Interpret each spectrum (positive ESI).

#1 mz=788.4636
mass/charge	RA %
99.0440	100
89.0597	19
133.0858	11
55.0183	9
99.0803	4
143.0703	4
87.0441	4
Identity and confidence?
C36H70NO17+; most likely C36H66O17 as [M+NH4]+. No structure assigned. Eluted at 204 s.
Annotated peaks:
  55.0183 C3H3O+
  89.0597 C4H9O2+
  99.0440 C5H7O2+
  99.0803 C6H11O+
  143.0703 C7H11O3+

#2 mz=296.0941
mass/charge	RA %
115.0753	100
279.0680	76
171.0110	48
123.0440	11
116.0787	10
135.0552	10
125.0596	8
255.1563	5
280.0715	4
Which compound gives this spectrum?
Best ion formula, uncertain: C14H18NO4S+. Another ion of the same compound would help confirm this. Eluted at 213 s.
Annotated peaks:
  115.0753 C6H11O2+
  123.0440 C7H7O2+
  125.0596 C7H9O2+
  171.0110 C7H7O3S+
  279.0680 C14H15O4S+ (NH3 lost)

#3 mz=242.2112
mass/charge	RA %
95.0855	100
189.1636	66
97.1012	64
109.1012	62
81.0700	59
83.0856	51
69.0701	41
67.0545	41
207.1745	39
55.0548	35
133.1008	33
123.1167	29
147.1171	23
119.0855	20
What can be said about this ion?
The ion is C14H28NO2+. Eluted at 215 s.
Annotated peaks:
  55.0548 C4H7+
  67.0545 C5H7+
  69.0701 C5H9+
  81.0700 C6H9+
  83.0856 C6H11+
  95.0855 C7H11+
  97.1012 C7H13+
  109.1012 C8H13+
  119.0855 C9H11+
  123.1167 C9H15+
  147.1171 C11H15+ (C3H13NO2 lost)
  189.1636 C14H21+ (2 H2O + NH3 lost)
  207.1745 C14H23O+ (H2O + NH3 lost)

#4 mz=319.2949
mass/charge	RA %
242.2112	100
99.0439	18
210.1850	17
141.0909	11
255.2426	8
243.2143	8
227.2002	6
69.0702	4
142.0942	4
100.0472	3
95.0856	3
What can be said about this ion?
Unknown. Eluted at 223 s.

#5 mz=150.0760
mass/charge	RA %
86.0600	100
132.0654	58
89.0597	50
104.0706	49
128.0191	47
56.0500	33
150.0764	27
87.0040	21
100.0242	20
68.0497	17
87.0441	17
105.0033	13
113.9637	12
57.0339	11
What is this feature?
C5H12NO4+; most likely C5H11NO4 as [M+H]+. No structure assigned. Eluted at 226 s.
Annotated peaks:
  56.0500 C3H6N+ (C2H6O4 lost)
  57.0339 C3H5O+ (C2H7NO3 lost)
  68.0497 C4H6N+ (CH6O4 lost)
  86.0600 C4H8NO+ (CH2O2 + H2O lost)
  87.0441 C4H7O2+ (CH5NO2 lost)
  89.0597 C4H9O2+ (CH3NO2 lost)
  104.0706 C4H10NO2+ (CH2O2 lost)
  132.0654 C5H10NO3+ (H2O lost)
  150.0764 C5H12NO4+ (precursor)

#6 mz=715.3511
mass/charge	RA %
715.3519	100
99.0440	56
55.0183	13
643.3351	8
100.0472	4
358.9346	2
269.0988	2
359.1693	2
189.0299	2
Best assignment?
Unassigned. Eluted at 240 s.

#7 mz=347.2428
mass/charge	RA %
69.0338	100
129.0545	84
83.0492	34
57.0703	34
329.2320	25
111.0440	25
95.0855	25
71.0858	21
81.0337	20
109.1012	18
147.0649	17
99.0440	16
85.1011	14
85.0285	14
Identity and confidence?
C18H35O6+; most likely C18H34O6 as [M+H]+. No structure assigned. Eluted at 245 s.
Structure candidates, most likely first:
  Sorbitan monolaurate, CCCCCCCCCCCC(=O)OCC(O)C1OCC(O)C1O as [M+H]+, p=43%
  CCCCCCCCCCCC(=O)OC(CO)C1OCC(O)C1O as [M+H]+, p=9%
  CCCCCCCCCCCC(=O)OC(CO)C(O)C(O)C(O)CO as [M+H-H2O]+, p=8%
  (3,4,5-trihydroxyoxan-2-yl)methyl dodecanoate, CCCCCCCCCCCC(=O)OCC1OCC(O)C(O)C1O as [M+H]+, p=5%
  [(2R,3R,4R,5S)-2,3,4,5,6-pentahydroxyhexyl] dodecanoate, CCCCCCCCCCCC(=O)OCC(O)C(O)C(O)C(O)CO as [M+H-H2O]+, p=5%
  other, p=30%
Annotated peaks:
  57.0703 C4H9+
  69.0338 C4H5O+
  71.0858 C5H11+
  81.0337 C5H5O+
  83.0492 C5H7O+
  85.0285 C4H5O2+
  85.1011 C6H13+
  95.0855 C7H11+
  99.0440 C5H7O2+
  109.1012 C8H13+
  111.0440 C6H7O2+
  129.0545 C6H9O3+
  147.0649 C6H11O4+
  329.2320 C18H33O5+ (H2O lost)

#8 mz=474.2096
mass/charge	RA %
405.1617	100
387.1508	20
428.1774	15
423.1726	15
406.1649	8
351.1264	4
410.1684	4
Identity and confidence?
Unknown. Eluted at 261 s.

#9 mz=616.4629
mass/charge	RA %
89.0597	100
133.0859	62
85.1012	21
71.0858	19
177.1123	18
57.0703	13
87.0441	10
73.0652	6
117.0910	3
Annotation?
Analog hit: Polidocanol | CCCCCCCCCCCCOCCOCCOCCOCCOCCOCCOCCOCCOCCO | [M+NH4]+ | delta +15.9949 | +O. Ion C30H66NO11+, neutral C30H62O11. Reads as an extra oxygen (hydroxylated or oxidized form). The link is tentative. Eluted at 262 s.
Annotated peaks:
  57.0703 C4H9+
  71.0858 C5H11+
  73.0652 C4H9O+
  85.1012 C6H13+
  87.0441 C4H7O2+
  89.0597 C4H9O2+
  117.0910 C6H13O2+
  177.1123 C8H17O4+

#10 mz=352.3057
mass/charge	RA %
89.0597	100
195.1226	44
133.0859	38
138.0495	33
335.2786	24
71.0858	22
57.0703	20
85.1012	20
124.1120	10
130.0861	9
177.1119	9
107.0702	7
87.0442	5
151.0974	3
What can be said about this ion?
C18H42NO5+; most likely C18H38O5 as [M+NH4]+. No structure assigned. Class: Organooxygen compounds. Eluted at 264 s.
Structure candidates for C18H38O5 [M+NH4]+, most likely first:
  2-[2-[2-(2-decoxyethoxy)ethoxy]ethoxy]ethanol, CCCCCCCCCCOCCOCCOCCOCCO, p=37%
  2-[2-[2-[2-(8-methylnonoxy)ethoxy]ethoxy]ethoxy]ethanol, CC(C)CCCCCCCOCCOCCOCCOCCO, p=5%
  other, p=58%
Annotated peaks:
  57.0703 C4H9+
  71.0858 C5H11+
  85.1012 C6H13+
  87.0442 C4H7O2+
  107.0702 C4H11O3+
  195.1226 C8H19O5+
  335.2786 C18H39O5+ (NH3 lost)

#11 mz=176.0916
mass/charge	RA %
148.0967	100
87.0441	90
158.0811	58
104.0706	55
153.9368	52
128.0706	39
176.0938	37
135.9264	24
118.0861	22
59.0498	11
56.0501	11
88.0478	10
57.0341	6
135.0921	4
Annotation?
The ion is C7H14NO4+. Eluted at 269 s.
Annotated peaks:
  56.0501 C3H6N+
  57.0341 C3H5O+
  59.0498 C3H7O+
  87.0441 C4H7O2+ (C3H7NO2 lost)
  104.0706 C4H10NO2+ (C3H4O2 lost)
  118.0861 C5H12NO2+ (C2H2O2 lost)
  128.0706 C6H10NO2+ (CH4O2 lost)
  148.0967 C6H14NO3+ (CO lost)
  158.0811 C7H12NO3+ (H2O lost)
  176.0938 C7H14NO4+ (precursor)

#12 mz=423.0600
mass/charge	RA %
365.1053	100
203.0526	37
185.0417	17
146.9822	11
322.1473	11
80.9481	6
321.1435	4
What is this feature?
No confident match or formula. Eluted at 272 s.

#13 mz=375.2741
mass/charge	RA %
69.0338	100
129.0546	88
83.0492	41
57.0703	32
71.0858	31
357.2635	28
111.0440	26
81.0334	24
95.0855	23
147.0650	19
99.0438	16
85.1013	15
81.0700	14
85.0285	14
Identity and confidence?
The ion is C20H39O6+. Class: Fatty Acyls. Eluted at 275 s.
Annotated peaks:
  57.0703 C4H9+
  69.0338 C4H5O+
  71.0858 C5H11+
  81.0334 C5H5O+
  81.0700 C6H9+
  83.0492 C5H7O+
  85.0285 C4H5O2+
  85.1013 C6H13+
  95.0855 C7H11+
  99.0438 C5H7O2+
  111.0440 C6H7O2+
  129.0546 C6H9O3+
  147.0650 C6H11O4+
  357.2635 C20H37O5+ (H2O lost)

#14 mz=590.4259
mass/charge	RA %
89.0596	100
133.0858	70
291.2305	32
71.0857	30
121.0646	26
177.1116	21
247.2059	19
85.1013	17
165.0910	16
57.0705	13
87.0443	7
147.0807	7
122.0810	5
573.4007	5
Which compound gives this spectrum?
C31H60NO9+; most likely C31H56O9 as [M+NH4]+. No structure assigned. Class: Phenol ethers. Eluted at 286 s.
Structure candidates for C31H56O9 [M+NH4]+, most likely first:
  CCCCCCCCCc1ccc(OCCOCCOCCOCCOCCOCCOCCOCCO)cc1, p=42%
  CCCCCCC(C)(C)c1ccc(OCCOCCOCCOCCOCCOCCOCCOCCO)cc1, p=7%
  CCC(C)CCC(CC)c1ccc(OCCOCCOCCOCCOCCOCCOCCOCCO)cc1, p=3%
  other, p=48%
Annotated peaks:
  57.0705 C4H9+
  71.0857 C5H11+
  85.1013 C6H13+
  87.0443 C4H7O2+
  121.0646 C8H9O+
  147.0807 C10H11O+
  165.0910 C10H13O2+
  247.2059 C17H27O+
  291.2305 C19H31O2+
  573.4007 C31H57O9+ (NH3 lost)

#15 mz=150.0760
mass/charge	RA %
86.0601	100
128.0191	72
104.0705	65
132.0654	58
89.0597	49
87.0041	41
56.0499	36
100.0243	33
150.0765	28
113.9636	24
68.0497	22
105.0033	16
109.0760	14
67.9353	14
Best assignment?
C5H12NO4+; most likely C5H11NO4 as [M+H]+. No structure assigned. Eluted at 288 s.
Annotated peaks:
  56.0499 C3H6N+ (C2H6O4 lost)
  68.0497 C4H6N+ (CH6O4 lost)
  86.0601 C4H8NO+ (CH2O2 + H2O lost)
  89.0597 C4H9O2+ (CH3NO2 lost)
  104.0705 C4H10NO2+ (CH2O2 lost)
  132.0654 C5H10NO3+ (H2O lost)
  150.0765 C5H12NO4+ (precursor)

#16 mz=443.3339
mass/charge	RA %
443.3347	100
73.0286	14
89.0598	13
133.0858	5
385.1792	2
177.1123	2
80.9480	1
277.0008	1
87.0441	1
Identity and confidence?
C23H48NaO6+; most likely C23H48O6 as [M+Na]+. No structure assigned. Class: Organooxygen compounds. Another ion of the same compound would help confirm this. Eluted at 297 s.
Annotated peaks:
  73.0286 C3H5O2+
  87.0441 C4H7O2+
  443.3347 C23H48NaO6+ (precursor)

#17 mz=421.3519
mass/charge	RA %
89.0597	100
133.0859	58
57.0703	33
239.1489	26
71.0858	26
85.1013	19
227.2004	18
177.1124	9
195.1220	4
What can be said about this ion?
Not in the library, but it fragments like Laureth-5 (CCCCCCCCCCCCOCCOCCOCCOCCOCCO) offset by +14.0157 = +CH2. So [M+H]+ of C23H48O6. Most simply one more CH2 (methylated form or homolog), position undetermined. Treat the relationship as a lead only. Eluted at 304 s.
Annotated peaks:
  57.0703 C4H9+
  71.0858 C5H11+
  85.1013 C6H13+
  195.1220 C8H19O5+
  239.1489 C10H23O6+

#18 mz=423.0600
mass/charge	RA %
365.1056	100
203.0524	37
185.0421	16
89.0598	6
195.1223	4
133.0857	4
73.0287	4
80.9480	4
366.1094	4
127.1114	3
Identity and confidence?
No annotation. Eluted at 325 s.

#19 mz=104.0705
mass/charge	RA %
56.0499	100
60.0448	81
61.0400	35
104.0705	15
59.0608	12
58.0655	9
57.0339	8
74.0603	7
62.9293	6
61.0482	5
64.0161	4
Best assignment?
The ion is C4H10NO2+. Eluted at 352 s.
Annotated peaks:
  56.0499 C3H6N+ (CH4O2 lost)
  57.0339 C3H5O+ (CH5NO lost)
  58.0655 C3H8N+ (CH2O2 lost)
  60.0448 C2H6NO+ (C2H4O lost)
  74.0603 C3H8NO+ (CH2O lost)
  104.0705 C4H10NO2+ (precursor)

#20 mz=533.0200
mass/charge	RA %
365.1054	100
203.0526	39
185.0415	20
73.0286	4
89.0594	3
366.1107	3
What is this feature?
Unknown. Eluted at 356 s.

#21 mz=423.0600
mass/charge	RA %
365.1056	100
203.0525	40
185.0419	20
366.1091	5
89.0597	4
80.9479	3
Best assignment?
No confident match or formula. Eluted at 358 s.

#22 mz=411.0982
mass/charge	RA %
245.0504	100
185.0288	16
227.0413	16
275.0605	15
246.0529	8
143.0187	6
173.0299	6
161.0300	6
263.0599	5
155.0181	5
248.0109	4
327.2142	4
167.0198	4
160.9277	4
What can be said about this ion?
No confident match or formula. Eluted at 389 s.

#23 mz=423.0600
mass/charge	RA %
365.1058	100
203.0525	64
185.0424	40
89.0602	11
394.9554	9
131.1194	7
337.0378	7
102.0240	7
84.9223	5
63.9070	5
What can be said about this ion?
Unknown. Eluted at 391 s.

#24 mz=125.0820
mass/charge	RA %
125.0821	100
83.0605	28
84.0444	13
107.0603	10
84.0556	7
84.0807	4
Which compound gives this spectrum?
C5H9N4+; most likely C5H8N4 as [M+H]+. No structure assigned. Eluted at 425 s.
Structure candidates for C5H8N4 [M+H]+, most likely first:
  4,6-dimethyl-1,3,5-triazin-2-amine, Cc1nc(C)nc(N)n1, p=22%
  other, p=78%
Annotated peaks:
  83.0605 C4H7N2+ (CH2N2 lost)
  84.0556 C3H6N3+ (C2H3N lost)
  125.0821 C5H9N4+ (precursor)

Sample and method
Source given for the study: environmental samples
MS platform: Q Exactive
Preparation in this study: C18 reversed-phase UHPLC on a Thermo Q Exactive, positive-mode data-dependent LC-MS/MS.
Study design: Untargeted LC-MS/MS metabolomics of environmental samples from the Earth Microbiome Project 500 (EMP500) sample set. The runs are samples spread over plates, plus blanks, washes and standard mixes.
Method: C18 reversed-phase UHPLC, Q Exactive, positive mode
Data set: EMP 500 Metabolomics
Keywords: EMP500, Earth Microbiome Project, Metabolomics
